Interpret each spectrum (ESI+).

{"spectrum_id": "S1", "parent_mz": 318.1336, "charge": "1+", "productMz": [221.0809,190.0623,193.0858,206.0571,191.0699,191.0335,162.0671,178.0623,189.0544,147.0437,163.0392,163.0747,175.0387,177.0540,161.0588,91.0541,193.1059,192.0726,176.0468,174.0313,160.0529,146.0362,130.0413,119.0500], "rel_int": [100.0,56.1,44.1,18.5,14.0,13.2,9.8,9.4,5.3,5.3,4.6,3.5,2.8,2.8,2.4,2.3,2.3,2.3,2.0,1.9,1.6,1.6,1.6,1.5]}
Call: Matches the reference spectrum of Piperlongumine. Formula C17H19NO5, ion [M+H]+, structure COc1cc(C=CC(=O)N2CCC=CC2=O)cc(OC)c1OC. Compound class: Cinnamic acids and derivatives. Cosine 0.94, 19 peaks. It comes off at 7.9 min.
Annotated peaks: m/z 147.0437 C9H7O2+ coumaroyl acylium | m/z 161.0588 C10H9O2+ | m/z 163.0392 C9H7O3+ caffeoyl acylium | m/z 163.0747 C10H11O2+ | m/z 175.0387 C10H7O3+ | m/z 177.0540 C10H9O3+ feruloyl acylium | m/z 189.0544 C11H9O3+ | m/z 190.0623 C11H10O3+• | m/z 191.0335 C10H7O4+ | m/z 191.0699 C11H11O3+ | m/z 193.0858 C11H13O3+ (*C=Cc1cc(OC)c(OC)c(OC)c1) | m/z 206.0571 C11H10O4+• | m/z 221.0809 C12H13O4+ (*C(=O)C=Cc1cc(OC)c(OC)c(OC)c1)

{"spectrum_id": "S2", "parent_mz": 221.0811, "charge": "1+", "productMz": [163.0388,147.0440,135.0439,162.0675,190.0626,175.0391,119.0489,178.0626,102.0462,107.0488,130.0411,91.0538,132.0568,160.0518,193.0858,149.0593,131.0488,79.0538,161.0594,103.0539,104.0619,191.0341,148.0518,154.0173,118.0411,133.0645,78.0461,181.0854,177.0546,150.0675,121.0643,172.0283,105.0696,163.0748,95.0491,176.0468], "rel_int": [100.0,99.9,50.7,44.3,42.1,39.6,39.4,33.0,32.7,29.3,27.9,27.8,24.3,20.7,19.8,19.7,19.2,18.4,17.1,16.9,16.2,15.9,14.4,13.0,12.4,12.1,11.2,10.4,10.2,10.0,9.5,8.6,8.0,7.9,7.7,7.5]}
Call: The ion is C12H13O4+. May be an in-source fragment. It comes off at 8.0 min.
Annotated peaks: m/z 78.0461 C6H6+• | m/z 79.0538 C6H7+ | m/z 91.0538 C7H7+ | m/z 95.0491 C6H7O+ | m/z 102.0462 C8H6+• | m/z 103.0539 C8H7+ | m/z 104.0619 C8H8+• | m/z 105.0696 C8H9+ | m/z 107.0488 C7H7O+ | m/z 118.0411 C8H6O+• | m/z 119.0489 C8H7O+ | m/z 121.0643 C8H9O+ | m/z 130.0411 C9H6O+• | m/z 131.0488 C9H7O+ loss of C3H6O3 | m/z 132.0568 C9H8O+• | m/z 133.0645 C9H9O+ loss of C3H4O3 | m/z 135.0439 C8H7O2+ loss of C4H6O2 | m/z 147.0440 C9H7O2+ loss of C3H6O2 | m/z 148.0518 C9H8O2+• | m/z 149.0593 C9H9O2+ loss of C3H4O2 | m/z 150.0675 C9H10O2+• | m/z 160.0518 C10H8O2+• | m/z 161.0594 C10H9O2+ loss of C2H4O2 | m/z 162.0675 C10H10O2+• | m/z 163.0388 C9H7O3+ loss of C3H6O | m/z 163.0748 C10H11O2+ loss of C2H2O2 | m/z 175.0391 C10H7O3+ loss of C2H6O | m/z 177.0546 C10H9O3+ loss of C2H4O | m/z 178.0626 C10H10O3+• | m/z 190.0626 C11H10O3+• | m/z 191.0341 C10H7O4+ loss of C2H6 | m/z 193.0858 C11H13O3+ loss of CO

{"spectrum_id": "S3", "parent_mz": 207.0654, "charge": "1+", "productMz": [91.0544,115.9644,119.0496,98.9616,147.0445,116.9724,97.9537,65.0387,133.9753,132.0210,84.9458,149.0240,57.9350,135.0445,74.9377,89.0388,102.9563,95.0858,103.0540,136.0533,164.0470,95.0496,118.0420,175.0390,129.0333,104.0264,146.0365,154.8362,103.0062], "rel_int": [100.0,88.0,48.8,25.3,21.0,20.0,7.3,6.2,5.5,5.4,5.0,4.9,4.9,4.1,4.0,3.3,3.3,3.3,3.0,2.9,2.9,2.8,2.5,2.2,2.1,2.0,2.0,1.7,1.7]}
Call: The ion is C11H11O4+. It comes off at 8.0 min.
Structure candidates, most likely first: Sinapic acid, COc1cc(C=CC(=O)O)cc(OC)c1O as [M+H-H2O]+ (30%) | 3-(4-hydroxy-3,5-dimethoxyphenyl)prop-2-ynal, COc1cc(C#CC=O)cc(OC)c1O as [M+H]+ (6%) | none of these (64%)
Annotated peaks: m/z 65.0387 C5H5+ | m/z 91.0544 C7H7+ | m/z 119.0496 C8H7O+ loss of C3H4O3 | m/z 135.0445 C8H7O2+ loss of C3H4O2 | m/z 147.0445 C9H7O2+ loss of C2H4O2

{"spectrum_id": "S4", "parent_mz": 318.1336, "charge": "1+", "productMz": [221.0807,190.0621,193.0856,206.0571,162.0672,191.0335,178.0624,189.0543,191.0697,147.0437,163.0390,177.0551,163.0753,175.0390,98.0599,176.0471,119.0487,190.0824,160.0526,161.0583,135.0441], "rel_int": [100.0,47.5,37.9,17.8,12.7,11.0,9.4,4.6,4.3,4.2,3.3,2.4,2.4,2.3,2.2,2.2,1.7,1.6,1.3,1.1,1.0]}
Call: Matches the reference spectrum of Piperlongumine. Formula C17H19NO5, ion [M+H]+, structure COc1cc(C=CC(=O)N2CCC=CC2=O)cc(OC)c1OC. Stereochemistry is not determined. Belongs to Phenylpropanoids and polyketides > Cinnamic acids and derivatives. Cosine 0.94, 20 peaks. It comes off at 8.0 min.
Annotated peaks: m/z 98.0599 C5H8NO+ (*N1CCC=CC1=O) | m/z 119.0487 C8H7O+ | m/z 135.0441 C8H7O2+ | m/z 147.0437 C9H7O2+ coumaroyl acylium | m/z 161.0583 C10H9O2+ | m/z 162.0672 C10H10O2+• | m/z 163.0390 C9H7O3+ caffeoyl acylium | m/z 163.0753 C10H11O2+ | m/z 175.0390 C10H7O3+ | m/z 189.0543 C11H9O3+ | m/z 190.0621 C11H10O3+• | m/z 191.0335 C10H7O4+ | m/z 191.0697 C11H11O3+ | m/z 193.0856 C11H13O3+ (*C=Cc1cc(OC)c(OC)c(OC)c1) | m/z 206.0571 C11H10O4+• | m/z 221.0807 C12H13O4+ (*C(=O)C=Cc1cc(OC)c(OC)c(OC)c1)

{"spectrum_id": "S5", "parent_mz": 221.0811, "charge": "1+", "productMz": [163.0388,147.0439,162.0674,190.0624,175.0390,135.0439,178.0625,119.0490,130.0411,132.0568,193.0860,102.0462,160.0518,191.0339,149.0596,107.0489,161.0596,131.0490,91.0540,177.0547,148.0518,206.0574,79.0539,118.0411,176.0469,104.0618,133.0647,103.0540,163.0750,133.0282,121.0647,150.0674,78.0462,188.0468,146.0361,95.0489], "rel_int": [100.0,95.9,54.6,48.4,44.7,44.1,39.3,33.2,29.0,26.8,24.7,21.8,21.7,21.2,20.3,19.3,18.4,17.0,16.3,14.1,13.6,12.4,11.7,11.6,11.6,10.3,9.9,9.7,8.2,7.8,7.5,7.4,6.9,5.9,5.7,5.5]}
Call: The ion is C12H13O4+. Likely class: Cinnamic acids and derivatives. May be an in-source fragment. It comes off at 8.2 min.
Annotated peaks: m/z 79.0539 C6H7+ | m/z 91.0540 C7H7+ | m/z 95.0489 C6H7O+ | m/z 102.0462 C8H6+• | m/z 103.0540 C8H7+ | m/z 104.0618 C8H8+• | m/z 107.0489 C7H7O+ | m/z 118.0411 C8H6O+• | m/z 119.0490 C8H7O+ | m/z 121.0647 C8H9O+ | m/z 130.0411 C9H6O+• | m/z 131.0490 C9H7O+ loss of C3H6O3 | m/z 132.0568 C9H8O+• | m/z 133.0282 C8H5O2+ loss of C4H8O2 | m/z 133.0647 C9H9O+ loss of C3H4O3 | m/z 135.0439 C8H7O2+ loss of C4H6O2 | m/z 147.0439 C9H7O2+ loss of C3H6O2 | m/z 148.0518 C9H8O2+• | m/z 149.0596 C9H9O2+ loss of C3H4O2 | m/z 160.0518 C10H8O2+• | m/z 161.0596 C10H9O2+ loss of C2H4O2 | m/z 162.0674 C10H10O2+• | m/z 163.0388 C9H7O3+ loss of C3H6O | m/z 163.0750 C10H11O2+ loss of C2H2O2 | m/z 175.0390 C10H7O3+ loss of C2H6O | m/z 176.0469 C10H8O3+• | m/z 177.0547 C10H9O3+ loss of C2H4O | m/z 178.0625 C10H10O3+• | m/z 190.0624 C11H10O3+• | m/z 191.0339 C10H7O4+ loss of C2H6 | m/z 193.0860 C11H13O3+ loss of CO | m/z 206.0574 C11H10O4+•

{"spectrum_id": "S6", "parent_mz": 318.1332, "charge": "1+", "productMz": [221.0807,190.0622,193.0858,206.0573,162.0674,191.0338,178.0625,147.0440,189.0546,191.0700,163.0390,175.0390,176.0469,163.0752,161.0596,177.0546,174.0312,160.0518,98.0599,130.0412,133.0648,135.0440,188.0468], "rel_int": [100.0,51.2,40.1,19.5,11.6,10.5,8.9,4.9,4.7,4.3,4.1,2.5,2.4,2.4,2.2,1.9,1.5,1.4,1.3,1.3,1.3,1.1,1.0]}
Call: Piperlongumine, C17H19NO5, [M+H]+, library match (level 2). SMILES COc1cc(C=CC(=O)N2CCC=CC2=O)cc(OC)c1OC. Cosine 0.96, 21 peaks. It comes off at 8.2 min.
Annotated peaks: m/z 98.0599 C5H8NO+ (*N1CCC=CC1=O) | m/z 133.0648 C9H9O+ | m/z 135.0440 C8H7O2+ | m/z 147.0440 C9H7O2+ coumaroyl acylium | m/z 161.0596 C10H9O2+ | m/z 162.0674 C10H10O2+• | m/z 163.0390 C9H7O3+ caffeoyl acylium | m/z 163.0752 C10H11O2+ | m/z 175.0390 C10H7O3+ | m/z 177.0546 C10H9O3+ feruloyl acylium | m/z 189.0546 C11H9O3+ | m/z 190.0622 C11H10O3+• | m/z 191.0338 C10H7O4+ | m/z 191.0700 C11H11O3+ | m/z 193.0858 C11H13O3+ (*C=Cc1cc(OC)c(OC)c(OC)c1) | m/z 206.0573 C11H10O4+• | m/z 221.0807 C12H13O4+ (*C(=O)C=Cc1cc(OC)c(OC)c(OC)c1)

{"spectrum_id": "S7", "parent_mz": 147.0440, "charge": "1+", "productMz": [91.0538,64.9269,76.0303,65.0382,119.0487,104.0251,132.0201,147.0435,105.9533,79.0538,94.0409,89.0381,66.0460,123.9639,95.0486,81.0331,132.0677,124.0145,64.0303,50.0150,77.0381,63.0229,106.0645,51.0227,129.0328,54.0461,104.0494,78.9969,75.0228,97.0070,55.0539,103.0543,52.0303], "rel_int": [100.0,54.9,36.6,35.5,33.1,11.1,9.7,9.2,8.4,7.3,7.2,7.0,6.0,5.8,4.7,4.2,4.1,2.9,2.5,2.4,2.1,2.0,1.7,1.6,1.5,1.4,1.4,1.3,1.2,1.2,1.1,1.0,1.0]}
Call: The ion is C9H7O2+. It comes off at 8.2 min.
Annotated peaks: m/z 65.0382 C5H5+ loss of C4H2O2 | m/z 76.0303 C6H4+• | m/z 81.0331 C5H5O+ loss of C4H2O | m/z 89.0381 C7H5+ loss of C2H2O2 | m/z 91.0538 C7H7+ loss of C2O2 | m/z 104.0251 C7H4O+• | m/z 119.0487 C8H7O+ loss of CO | m/z 147.0435 precursor

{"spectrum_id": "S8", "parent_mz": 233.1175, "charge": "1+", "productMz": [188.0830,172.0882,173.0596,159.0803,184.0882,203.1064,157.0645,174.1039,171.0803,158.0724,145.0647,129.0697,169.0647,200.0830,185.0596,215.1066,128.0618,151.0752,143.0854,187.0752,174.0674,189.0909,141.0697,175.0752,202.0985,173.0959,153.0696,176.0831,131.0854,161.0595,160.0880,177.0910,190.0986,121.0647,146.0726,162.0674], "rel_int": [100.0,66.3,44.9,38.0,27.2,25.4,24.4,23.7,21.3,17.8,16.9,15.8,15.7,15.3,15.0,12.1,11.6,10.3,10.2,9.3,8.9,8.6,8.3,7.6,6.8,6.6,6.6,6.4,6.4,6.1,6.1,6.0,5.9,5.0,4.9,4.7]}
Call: The ion is C14H17O3+. It comes off at 8.3 min.
Annotated peaks: m/z 121.0647 C8H9O+ | m/z 128.0618 C10H8+• | m/z 129.0697 C10H9+ | m/z 131.0854 C10H11+ | m/z 141.0697 C11H9+ loss of C3H8O3 | m/z 143.0854 C11H11+ loss of C3H6O3 | m/z 145.0647 C10H9O+ loss of C4H8O2 | m/z 151.0752 C9H11O2+ loss of C5H6O | m/z 153.0696 C12H9+ loss of C2H8O3 | m/z 157.0645 C11H9O+ loss of C3H8O2 | m/z 158.0724 C11H10O+• | m/z 159.0803 C11H11O+ loss of C3H6O2 | m/z 161.0595 C10H9O2+ loss of C4H8O | m/z 169.0647 C12H9O+ loss of C2H8O2 | m/z 171.0803 C12H11O+ loss of C2H6O2 | m/z 172.0882 C12H12O+• | m/z 173.0596 C11H9O2+ loss of C3H8O | m/z 173.0959 C12H13O+ loss of C2H4O2 | m/z 174.1039 C12H14O+• | m/z 175.0752 C11H11O2+ loss of C3H6O | m/z 177.0910 C11H13O2+ loss of C3H4O | m/z 184.0882 C13H12O+• | m/z 185.0596 C12H9O2+ loss of C2H8O | m/z 187.0752 C12H11O2+ loss of C2H6O | m/z 188.0830 C12H12O2+• | m/z 189.0909 C12H13O2+ loss of C2H4O | m/z 200.0830 C13H12O2+• | m/z 203.1064 C13H15O2+ loss of CH2O | m/z 215.1066 C14H15O2+ loss of H2O

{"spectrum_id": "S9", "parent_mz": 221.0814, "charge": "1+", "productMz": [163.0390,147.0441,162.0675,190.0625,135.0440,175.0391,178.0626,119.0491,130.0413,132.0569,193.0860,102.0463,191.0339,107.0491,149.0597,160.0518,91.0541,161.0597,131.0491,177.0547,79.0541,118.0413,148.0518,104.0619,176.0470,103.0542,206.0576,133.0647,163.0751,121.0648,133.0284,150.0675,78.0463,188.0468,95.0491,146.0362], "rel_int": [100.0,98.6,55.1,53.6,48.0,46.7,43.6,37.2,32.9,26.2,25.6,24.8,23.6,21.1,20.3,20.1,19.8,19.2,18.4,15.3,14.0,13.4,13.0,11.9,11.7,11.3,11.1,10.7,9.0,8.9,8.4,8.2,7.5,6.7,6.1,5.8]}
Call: The ion is C12H13O4+. It comes off at 8.5 min.
Annotated peaks: m/z 79.0541 C6H7+ | m/z 91.0541 C7H7+ | m/z 95.0491 C6H7O+ | m/z 102.0463 C8H6+• | m/z 103.0542 C8H7+ | m/z 104.0619 C8H8+• | m/z 107.0491 C7H7O+ | m/z 118.0413 C8H6O+• | m/z 119.0491 C8H7O+ | m/z 121.0648 C8H9O+ | m/z 130.0413 C9H6O+• | m/z 131.0491 C9H7O+ loss of C3H6O3 | m/z 132.0569 C9H8O+• | m/z 133.0284 C8H5O2+ loss of C4H8O2 | m/z 133.0647 C9H9O+ loss of C3H4O3 | m/z 135.0440 C8H7O2+ loss of C4H6O2 | m/z 147.0441 C9H7O2+ loss of C3H6O2 | m/z 148.0518 C9H8O2+• | m/z 149.0597 C9H9O2+ loss of C3H4O2 | m/z 160.0518 C10H8O2+• | m/z 161.0597 C10H9O2+ loss of C2H4O2 | m/z 162.0675 C10H10O2+• | m/z 163.0390 C9H7O3+ loss of C3H6O | m/z 163.0751 C10H11O2+ loss of C2H2O2 | m/z 175.0391 C10H7O3+ loss of C2H6O | m/z 176.0470 C10H8O3+• | m/z 177.0547 C10H9O3+ loss of C2H4O | m/z 178.0626 C10H10O3+• | m/z 190.0625 C11H10O3+• | m/z 191.0339 C10H7O4+ loss of C2H6 | m/z 193.0860 C11H13O3+ loss of CO | m/z 206.0576 C11H10O4+•

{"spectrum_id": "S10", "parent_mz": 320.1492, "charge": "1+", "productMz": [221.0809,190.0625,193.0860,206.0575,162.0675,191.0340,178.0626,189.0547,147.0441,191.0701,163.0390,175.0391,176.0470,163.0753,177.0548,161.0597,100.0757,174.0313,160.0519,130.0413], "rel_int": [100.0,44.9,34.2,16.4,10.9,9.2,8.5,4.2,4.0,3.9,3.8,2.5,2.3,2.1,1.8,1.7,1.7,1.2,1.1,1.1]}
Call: Neutral formula C17H21NO5 ([M+H]+); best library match Dihydropiplartine, SMILES COc1cc(C=CC(=O)N2CCCCC2=O)cc(OC)c1OC. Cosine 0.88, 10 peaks. It comes off at 8.5 min.
Annotated peaks: m/z 147.0441 C9H7O2+ coumaroyl acylium | m/z 161.0597 C10H9O2+ | m/z 162.0675 C10H10O2+• | m/z 163.0390 C9H7O3+ caffeoyl acylium | m/z 175.0391 C10H7O3+ | m/z 177.0548 C10H9O3+ feruloyl acylium | m/z 189.0547 C11H9O3+ | m/z 190.0625 C11H10O3+• | m/z 193.0860 C11H13O3+ (*C=Cc1cc(OC)c(OC)c(OC)c1) | m/z 206.0575 C11H10O4+• | m/z 221.0809 C12H13O4+ (*C(=O)C=Cc1cc(OC)c(OC)c(OC)c1)

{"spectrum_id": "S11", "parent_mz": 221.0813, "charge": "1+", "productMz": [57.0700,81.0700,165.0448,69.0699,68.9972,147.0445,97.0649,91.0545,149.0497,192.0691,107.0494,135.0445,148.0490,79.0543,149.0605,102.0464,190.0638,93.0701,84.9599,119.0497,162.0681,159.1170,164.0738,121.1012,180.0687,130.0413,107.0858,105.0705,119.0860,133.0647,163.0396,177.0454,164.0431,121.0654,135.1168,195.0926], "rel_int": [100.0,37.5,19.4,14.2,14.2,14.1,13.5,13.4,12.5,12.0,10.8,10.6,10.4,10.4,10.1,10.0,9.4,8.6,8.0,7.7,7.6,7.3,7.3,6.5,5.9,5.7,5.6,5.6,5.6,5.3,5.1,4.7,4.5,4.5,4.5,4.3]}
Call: The ion is C12H13O4+. It comes off at 8.5 min.
Annotated peaks: m/z 57.0700 C4H9+ | m/z 68.9972 C3HO2+ | m/z 69.0699 C5H9+ | m/z 79.0543 C6H7+ | m/z 81.0700 C6H9+ | m/z 91.0545 C7H7+ | m/z 93.0701 C7H9+ | m/z 97.0649 C6H9O+ | m/z 102.0464 C8H6+• | m/z 105.0705 C8H9+ | m/z 107.0494 C7H7O+ | m/z 107.0858 C8H11+ | m/z 119.0497 C8H7O+ | m/z 119.0860 C9H11+ | m/z 121.1012 C9H13+ loss of C3O4 | m/z 133.0647 C9H9O+ loss of C3H4O3 | m/z 135.0445 C8H7O2+ loss of C4H6O2 | m/z 147.0445 C9H7O2+ loss of C3H6O2

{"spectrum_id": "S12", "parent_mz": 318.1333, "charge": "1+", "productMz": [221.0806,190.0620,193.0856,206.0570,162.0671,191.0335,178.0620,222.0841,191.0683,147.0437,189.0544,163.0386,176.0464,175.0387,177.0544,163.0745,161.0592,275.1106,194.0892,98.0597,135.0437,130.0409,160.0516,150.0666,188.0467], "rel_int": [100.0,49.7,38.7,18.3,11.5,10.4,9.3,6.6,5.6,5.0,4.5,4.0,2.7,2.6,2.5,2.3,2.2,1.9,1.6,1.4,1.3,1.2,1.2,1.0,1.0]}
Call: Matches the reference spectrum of Piperlongumine. Formula C17H19NO5, ion [M+H]+, structure COc1cc(C=CC(=O)N2CCC=CC2=O)cc(OC)c1OC. (Phenylpropanoids and polyketides > Cinnamic acids and derivatives). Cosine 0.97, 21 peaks. It comes off at 8.8 min.
Annotated peaks: m/z 98.0597 C5H8NO+ (*N1CCC=CC1=O) | m/z 135.0437 C8H7O2+ | m/z 147.0437 C9H7O2+ coumaroyl acylium | m/z 161.0592 C10H9O2+ | m/z 162.0671 C10H10O2+• | m/z 163.0386 C9H7O3+ caffeoyl acylium | m/z 163.0745 C10H11O2+ | m/z 175.0387 C10H7O3+ | m/z 177.0544 C10H9O3+ feruloyl acylium | m/z 189.0544 C11H9O3+ | m/z 190.0620 C11H10O3+• | m/z 191.0335 C10H7O4+ | m/z 193.0856 C11H13O3+ (*C=Cc1cc(OC)c(OC)c(OC)c1) | m/z 206.0570 C11H10O4+• | m/z 221.0806 C12H13O4+ (*C(=O)C=Cc1cc(OC)c(OC)c(OC)c1)

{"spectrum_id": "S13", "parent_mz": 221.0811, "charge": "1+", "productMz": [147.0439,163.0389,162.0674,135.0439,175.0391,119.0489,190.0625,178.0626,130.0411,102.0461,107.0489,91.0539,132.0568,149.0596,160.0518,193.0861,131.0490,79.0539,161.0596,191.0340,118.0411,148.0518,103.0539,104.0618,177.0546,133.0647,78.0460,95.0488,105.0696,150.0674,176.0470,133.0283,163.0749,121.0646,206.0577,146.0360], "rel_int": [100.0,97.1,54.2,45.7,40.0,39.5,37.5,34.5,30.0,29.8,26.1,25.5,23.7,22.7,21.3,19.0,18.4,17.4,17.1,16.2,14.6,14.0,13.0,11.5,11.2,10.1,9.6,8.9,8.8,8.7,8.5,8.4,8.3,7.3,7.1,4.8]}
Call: The ion is C12H13O4+. May be an in-source fragment. It comes off at 8.9 min.
Annotated peaks: m/z 79.0539 C6H7+ | m/z 91.0539 C7H7+ | m/z 95.0488 C6H7O+ | m/z 102.0461 C8H6+• | m/z 103.0539 C8H7+ | m/z 104.0618 C8H8+• | m/z 105.0696 C8H9+ | m/z 107.0489 C7H7O+ | m/z 118.0411 C8H6O+• | m/z 119.0489 C8H7O+ | m/z 121.0646 C8H9O+ | m/z 130.0411 C9H6O+• | m/z 131.0490 C9H7O+ loss of C3H6O3 | m/z 132.0568 C9H8O+• | m/z 133.0283 C8H5O2+ loss of C4H8O2 | m/z 133.0647 C9H9O+ loss of C3H4O3 | m/z 135.0439 C8H7O2+ loss of C4H6O2 | m/z 147.0439 C9H7O2+ loss of C3H6O2 | m/z 148.0518 C9H8O2+• | m/z 149.0596 C9H9O2+ loss of C3H4O2 | m/z 160.0518 C10H8O2+• | m/z 161.0596 C10H9O2+ loss of C2H4O2 | m/z 162.0674 C10H10O2+• | m/z 163.0389 C9H7O3+ loss of C3H6O | m/z 163.0749 C10H11O2+ loss of C2H2O2 | m/z 175.0391 C10H7O3+ loss of C2H6O | m/z 177.0546 C10H9O3+ loss of C2H4O | m/z 178.0626 C10H10O3+• | m/z 190.0625 C11H10O3+• | m/z 191.0340 C10H7O4+ loss of C2H6 | m/z 193.0861 C11H13O3+ loss of CO

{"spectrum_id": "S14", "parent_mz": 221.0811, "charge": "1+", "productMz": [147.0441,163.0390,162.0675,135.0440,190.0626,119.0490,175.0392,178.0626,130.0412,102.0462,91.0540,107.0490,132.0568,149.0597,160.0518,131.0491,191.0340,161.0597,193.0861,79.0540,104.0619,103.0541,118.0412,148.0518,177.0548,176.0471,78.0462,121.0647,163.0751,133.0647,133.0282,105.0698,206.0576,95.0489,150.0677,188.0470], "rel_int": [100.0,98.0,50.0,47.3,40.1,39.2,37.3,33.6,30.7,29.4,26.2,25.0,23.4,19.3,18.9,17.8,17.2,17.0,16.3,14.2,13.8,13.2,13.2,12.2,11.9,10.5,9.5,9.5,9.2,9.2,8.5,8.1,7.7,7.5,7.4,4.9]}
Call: The ion is C12H13O4+. Likely class: Cinnamic acids and derivatives. May be an in-source fragment. It comes off at 9.0 min.
Annotated peaks: m/z 79.0540 C6H7+ | m/z 91.0540 C7H7+ | m/z 95.0489 C6H7O+ | m/z 102.0462 C8H6+• | m/z 103.0541 C8H7+ | m/z 104.0619 C8H8+• | m/z 105.0698 C8H9+ | m/z 107.0490 C7H7O+ | m/z 118.0412 C8H6O+• | m/z 119.0490 C8H7O+ | m/z 121.0647 C8H9O+ | m/z 130.0412 C9H6O+• | m/z 131.0491 C9H7O+ loss of C3H6O3 | m/z 132.0568 C9H8O+• | m/z 133.0282 C8H5O2+ loss of C4H8O2 | m/z 133.0647 C9H9O+ loss of C3H4O3 | m/z 135.0440 C8H7O2+ loss of C4H6O2 | m/z 147.0441 C9H7O2+ loss of C3H6O2 | m/z 148.0518 C9H8O2+• | m/z 149.0597 C9H9O2+ loss of C3H4O2 | m/z 160.0518 C10H8O2+• | m/z 161.0597 C10H9O2+ loss of C2H4O2 | m/z 162.0675 C10H10O2+• | m/z 163.0390 C9H7O3+ loss of C3H6O | m/z 163.0751 C10H11O2+ loss of C2H2O2 | m/z 175.0392 C10H7O3+ loss of C2H6O | m/z 176.0471 C10H8O3+• | m/z 177.0548 C10H9O3+ loss of C2H4O | m/z 178.0626 C10H10O3+• | m/z 190.0626 C11H10O3+• | m/z 191.0340 C10H7O4+ loss of C2H6 | m/z 193.0861 C11H13O3+ loss of CO

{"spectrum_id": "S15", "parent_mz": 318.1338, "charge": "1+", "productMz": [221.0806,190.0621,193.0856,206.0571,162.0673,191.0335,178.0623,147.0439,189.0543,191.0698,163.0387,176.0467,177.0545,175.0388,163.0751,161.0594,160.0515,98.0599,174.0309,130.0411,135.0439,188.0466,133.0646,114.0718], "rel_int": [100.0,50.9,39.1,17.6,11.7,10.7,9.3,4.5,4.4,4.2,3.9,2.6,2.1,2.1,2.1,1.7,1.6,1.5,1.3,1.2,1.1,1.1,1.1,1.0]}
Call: Level 2: Piperlongumine | C17H19NO5 | [M+H]+ | COc1cc(C=CC(=O)N2CCC=CC2=O)cc(OC)c1OC. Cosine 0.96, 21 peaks. It comes off at 9.0 min.
Annotated peaks: m/z 98.0599 C5H8NO+ (*N1CCC=CC1=O) | m/z 133.0646 C9H9O+ | m/z 135.0439 C8H7O2+ | m/z 147.0439 C9H7O2+ coumaroyl acylium | m/z 161.0594 C10H9O2+ | m/z 162.0673 C10H10O2+• | m/z 163.0387 C9H7O3+ caffeoyl acylium | m/z 163.0751 C10H11O2+ | m/z 175.0388 C10H7O3+ | m/z 177.0545 C10H9O3+ feruloyl acylium | m/z 189.0543 C11H9O3+ | m/z 190.0621 C11H10O3+• | m/z 191.0335 C10H7O4+ | m/z 191.0698 C11H11O3+ | m/z 193.0856 C11H13O3+ (*C=Cc1cc(OC)c(OC)c(OC)c1) | m/z 206.0571 C11H10O4+• | m/z 221.0806 C12H13O4+ (*C(=O)C=Cc1cc(OC)c(OC)c(OC)c1)

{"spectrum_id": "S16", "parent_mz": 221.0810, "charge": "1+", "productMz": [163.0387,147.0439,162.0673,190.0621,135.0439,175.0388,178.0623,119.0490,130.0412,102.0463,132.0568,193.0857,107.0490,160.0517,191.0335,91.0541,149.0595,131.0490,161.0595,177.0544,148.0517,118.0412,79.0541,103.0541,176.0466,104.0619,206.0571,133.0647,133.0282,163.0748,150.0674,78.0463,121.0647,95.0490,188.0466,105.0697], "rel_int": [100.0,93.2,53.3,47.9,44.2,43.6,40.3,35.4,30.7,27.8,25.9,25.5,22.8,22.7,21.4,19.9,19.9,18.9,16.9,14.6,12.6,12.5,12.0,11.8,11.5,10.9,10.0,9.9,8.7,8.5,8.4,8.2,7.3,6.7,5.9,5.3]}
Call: The ion is C12H13O4+. May be an in-source fragment. It comes off at 9.0 min.
Annotated peaks: m/z 79.0541 C6H7+ | m/z 91.0541 C7H7+ | m/z 95.0490 C6H7O+ | m/z 102.0463 C8H6+• | m/z 103.0541 C8H7+ | m/z 104.0619 C8H8+• | m/z 105.0697 C8H9+ | m/z 107.0490 C7H7O+ | m/z 118.0412 C8H6O+• | m/z 119.0490 C8H7O+ | m/z 121.0647 C8H9O+ | m/z 130.0412 C9H6O+• | m/z 131.0490 C9H7O+ loss of C3H6O3 | m/z 132.0568 C9H8O+• | m/z 133.0282 C8H5O2+ loss of C4H8O2 | m/z 133.0647 C9H9O+ loss of C3H4O3 | m/z 135.0439 C8H7O2+ loss of C4H6O2 | m/z 147.0439 C9H7O2+ loss of C3H6O2 | m/z 148.0517 C9H8O2+• | m/z 149.0595 C9H9O2+ loss of C3H4O2 | m/z 160.0517 C10H8O2+• | m/z 161.0595 C10H9O2+ loss of C2H4O2 | m/z 162.0673 C10H10O2+• | m/z 163.0387 C9H7O3+ loss of C3H6O | m/z 163.0748 C10H11O2+ loss of C2H2O2 | m/z 175.0388 C10H7O3+ loss of C2H6O | m/z 176.0466 C10H8O3+• | m/z 177.0544 C10H9O3+ loss of C2H4O | m/z 178.0623 C10H10O3+• | m/z 190.0621 C11H10O3+• | m/z 191.0335 C10H7O4+ loss of C2H6 | m/z 193.0857 C11H13O3+ loss of CO | m/z 206.0571 C11H10O4+•

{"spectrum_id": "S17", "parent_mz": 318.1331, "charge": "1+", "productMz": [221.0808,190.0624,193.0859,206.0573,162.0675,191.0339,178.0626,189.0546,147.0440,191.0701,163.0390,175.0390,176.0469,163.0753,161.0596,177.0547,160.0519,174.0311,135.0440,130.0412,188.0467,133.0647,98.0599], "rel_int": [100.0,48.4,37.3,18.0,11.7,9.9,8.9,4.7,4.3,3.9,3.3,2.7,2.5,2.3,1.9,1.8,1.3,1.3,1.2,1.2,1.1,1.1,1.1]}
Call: [M+H]+ of Piperlongumine (C17H19NO5); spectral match. c1(OC)cc(C=CC(=O)N2CCC=CC2=O)cc(OC)c1OC. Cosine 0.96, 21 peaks. It comes off at 9.0 min.
Annotated peaks: m/z 98.0599 C5H8NO+ (*N1CCC=CC1=O) | m/z 133.0647 C9H9O+ | m/z 135.0440 C8H7O2+ | m/z 147.0440 C9H7O2+ coumaroyl acylium | m/z 161.0596 C10H9O2+ | m/z 162.0675 C10H10O2+• | m/z 163.0390 C9H7O3+ caffeoyl acylium | m/z 163.0753 C10H11O2+ | m/z 175.0390 C10H7O3+ | m/z 177.0547 C10H9O3+ feruloyl acylium | m/z 189.0546 C11H9O3+ | m/z 190.0624 C11H10O3+• | m/z 191.0339 C10H7O4+ | m/z 191.0701 C11H11O3+ | m/z 193.0859 C11H13O3+ (*C=Cc1cc(OC)c(OC)c(OC)c1) | m/z 206.0573 C11H10O4+• | m/z 221.0808 C12H13O4+ (*C(=O)C=Cc1cc(OC)c(OC)c(OC)c1)

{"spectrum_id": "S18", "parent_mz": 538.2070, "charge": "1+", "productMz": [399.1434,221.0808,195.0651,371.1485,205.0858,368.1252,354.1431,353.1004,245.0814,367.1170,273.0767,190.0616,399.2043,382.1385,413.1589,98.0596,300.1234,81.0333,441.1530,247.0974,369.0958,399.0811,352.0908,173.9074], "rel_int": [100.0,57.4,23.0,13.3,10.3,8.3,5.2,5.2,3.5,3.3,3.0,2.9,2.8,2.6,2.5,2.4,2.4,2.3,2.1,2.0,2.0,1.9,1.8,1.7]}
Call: The ion is C29H32NO9+. It comes off at 9.1 min.
Annotated peaks: m/z 195.0651 C10H11O4+ | m/z 205.0858 C12H13O3+ | m/z 221.0808 C12H13O4+ | m/z 353.1004 C20H17O6+ | m/z 371.1485 C21H23O6+ | m/z 399.1434 C22H23O7+

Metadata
Sample origin: Piper fimbriulatum
Preparation in this study: Plant extracts analysed by untargeted LC-MS/MS on an Orbitrap ID-X; injection volume 1 uL for samples, 10 uL for blanks.
Study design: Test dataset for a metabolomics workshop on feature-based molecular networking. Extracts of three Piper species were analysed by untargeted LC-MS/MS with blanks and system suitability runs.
Sample: method: Orbitrap ID-X, LC-MS/MS
Data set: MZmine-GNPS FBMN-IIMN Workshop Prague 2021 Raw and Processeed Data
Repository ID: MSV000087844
